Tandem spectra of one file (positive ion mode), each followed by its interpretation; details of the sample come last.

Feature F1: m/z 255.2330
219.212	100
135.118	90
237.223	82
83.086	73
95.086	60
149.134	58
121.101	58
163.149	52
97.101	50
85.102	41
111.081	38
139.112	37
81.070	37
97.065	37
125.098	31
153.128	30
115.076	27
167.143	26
Composition C16H31O2+; not identified further. Retention 306 s.
Assigned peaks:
81.070: C6H9+
83.086: C6H11+
85.102: C6H13+
95.086: C7H11+
97.065: C6H9O+
97.101: C7H13+
111.081: C7H11O+
115.076: C6H11O2+
121.101: C9H13+
135.118: C10H15+
139.112: C9H15O+
153.128: C10H17O+
167.143: C11H19O+ (loss of C5H12O)
219.212: C16H27+ (loss of 2 H2O)
237.223: C16H29O+ (loss of H2O)

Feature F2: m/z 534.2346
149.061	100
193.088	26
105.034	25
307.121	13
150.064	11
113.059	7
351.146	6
Composition C27H36NO10+; not identified further. Class: Benzene and substituted derivatives. Retention 308 s.
Assigned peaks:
105.034: C7H5O+
113.059: C6H9O2+
149.061: C9H9O2+
193.088: C14H11N+•
307.121: C19H17NO3+•
351.146: C18H23O7+

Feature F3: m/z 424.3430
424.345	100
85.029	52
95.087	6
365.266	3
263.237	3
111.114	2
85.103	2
Composition C25H46NO4+; not identified further. Class: Fatty Acyls. Retention 310 s.
Assigned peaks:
85.029: C4H5O2+
95.087: C7H11+
263.237: C18H31O+
424.345: C25H46NO4+ precursor

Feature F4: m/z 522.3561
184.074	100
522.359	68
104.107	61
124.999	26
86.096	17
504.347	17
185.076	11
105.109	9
LPC 18:1, C26H52NO7P, [M+H]+; lysophosphatidylcholine by its class-specific fragments. Retention 321 s.
Assigned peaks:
86.096: C5H12N+
104.107: C5H14NO+
124.999: C2H6O4P+
184.074: C5H15NO4P+
504.347: C26H51NO6P+ (loss of H2O)
522.359: C26H53NO7P+ precursor

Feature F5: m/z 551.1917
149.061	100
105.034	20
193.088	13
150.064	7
Composition C30H31O10+; not identified further. Class: Benzene and substituted derivatives. Retention 322 s.
Assigned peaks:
105.034: C7H5O+
149.061: C9H9O2+

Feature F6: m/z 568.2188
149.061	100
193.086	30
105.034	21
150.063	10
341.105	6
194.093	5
Ion C30H34NO10+, likely [M+NH4]+ of C30H30O10; structure open. Retention 322 s.
Assigned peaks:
105.034: C7H5O+
149.061: C9H9O2+
193.086: C11H13O3+
341.105: C19H17O6+
Chance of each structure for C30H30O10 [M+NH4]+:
O=C(OCCOCCOC(=O)c1ccccc1C(=O)OCCOCCOC(=O)c1ccccc1)c1ccccc1 (in silico) 0.19
other 0.81

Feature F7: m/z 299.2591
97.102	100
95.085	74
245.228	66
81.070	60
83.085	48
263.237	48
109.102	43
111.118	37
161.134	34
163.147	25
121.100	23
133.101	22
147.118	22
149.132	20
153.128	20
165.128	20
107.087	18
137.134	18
Level 3: related to FA 18:2, with +H2O (+18.0106 Da). That gives C18H35O3+. Probably water added: a hydrated form, or a less dehydrated ion of the same compound; the site is not known. The scaffold is a hypothesis. Retention 323 s.
Assigned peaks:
81.070: C6H9+
83.085: C6H11+
95.085: C7H11+
97.102: C7H13+
107.087: C8H11+
109.102: C8H13+
133.101: C10H13+
137.134: C10H17+
147.118: C11H15+
149.132: C11H17+
153.128: C10H17O+
161.134: C12H17+
245.228: C18H29+ (loss of 3 H2O)
263.237: C18H31O+ (loss of 2 H2O)

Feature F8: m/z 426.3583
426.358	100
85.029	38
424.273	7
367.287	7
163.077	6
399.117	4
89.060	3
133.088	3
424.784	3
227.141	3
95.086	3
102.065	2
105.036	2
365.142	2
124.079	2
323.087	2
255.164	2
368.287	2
Lipid: CAR 18:1 (C25H47NO4, [M+H]+). Retention 332 s.
Assigned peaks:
85.029: C4H5O2+
95.086: C7H11+
163.077: C10H11O2+
367.287: C22H39O4+ (loss of C3H9N)
426.358: C25H48NO4+ precursor

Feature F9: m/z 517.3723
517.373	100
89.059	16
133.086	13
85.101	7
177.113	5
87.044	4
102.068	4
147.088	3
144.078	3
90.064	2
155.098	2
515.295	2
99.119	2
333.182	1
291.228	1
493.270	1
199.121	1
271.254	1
Composition C26H54NaO8+; not identified further. Another ion of the same compound would help confirm this. Retention 346 s.
Assigned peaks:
85.101: C6H13+
87.044: C4H7O2+
89.059: C4H9O2+
133.086: C6H13O3+
177.113: C8H17O4+
517.373: C26H54NaO8+ precursor

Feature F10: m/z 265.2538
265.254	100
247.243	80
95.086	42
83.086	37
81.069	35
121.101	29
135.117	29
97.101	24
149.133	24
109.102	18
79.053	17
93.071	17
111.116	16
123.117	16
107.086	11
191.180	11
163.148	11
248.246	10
Composition C18H33O+; not identified further. Class: Fatty Acyls. Retention 352 s.
Assigned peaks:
81.069: C6H9+
83.086: C6H11+
93.071: C7H9+
95.086: C7H11+
97.101: C7H13+
107.086: C8H11+
109.102: C8H13+
111.116: C8H15+
121.101: C9H13+
123.117: C9H15+
135.117: C10H15+
149.133: C11H17+
163.148: C12H19+
191.180: C14H23+ (loss of C4H10O)
247.243: C18H31+ (loss of H2O)
265.254: C18H33O+ precursor

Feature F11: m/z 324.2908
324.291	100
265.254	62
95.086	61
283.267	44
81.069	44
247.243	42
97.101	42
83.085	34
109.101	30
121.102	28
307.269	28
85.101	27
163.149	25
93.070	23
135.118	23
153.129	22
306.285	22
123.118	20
Composition C20H38NO2+; not identified further. Retention 354 s.
Assigned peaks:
83.085: C6H11+
85.101: C6H13+
93.070: C7H9+
95.086: C7H11+
97.101: C7H13+
109.101: C8H13+
121.102: C9H13+
123.118: C9H15+
135.118: C10H15+
153.129: C10H17O+
163.149: C12H19+
247.243: C18H31+ (loss of C2H7NO2)
265.254: C18H33O+ (loss of C2H5NO)
324.291: C20H38NO2+ precursor

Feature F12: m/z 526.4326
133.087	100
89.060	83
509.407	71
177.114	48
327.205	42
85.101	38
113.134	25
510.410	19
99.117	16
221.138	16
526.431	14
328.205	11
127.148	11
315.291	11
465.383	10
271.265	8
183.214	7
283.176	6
Ion C27H60NO8+, likely [M+NH4]+ of C27H56O8; structure open. Class: Organooxygen compounds. Retention 361 s.
Assigned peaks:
85.101: C6H13+
99.117: C7H15+
127.148: C9H19+
271.265: C17H35O2+
283.176: C12H27O7+
509.407: C27H57O8+ (loss of NH3)
526.431: C27H60NO8+ precursor
Chance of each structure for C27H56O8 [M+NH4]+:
CCCCCCCCCCCCCOCCOCCOCCOCCOCCOCCOCCO 0.23
CC(C)CCCCCCCCCCOCCOCCOCCOCCOCCOCCOCCO 0.15
other 0.62

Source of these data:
Source: Homo sapiens
Instrument: maXis
Study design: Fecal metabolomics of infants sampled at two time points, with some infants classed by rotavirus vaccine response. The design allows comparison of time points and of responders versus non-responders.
Run details: recent antibiotic use: <1 week; extract: ethanol extraction; material: stool
Title: CMI - UVA Fecal Metabolomics 10.11.2018
Keywords: CMI, GNPS, Fecal, Metabolomics
MassIVE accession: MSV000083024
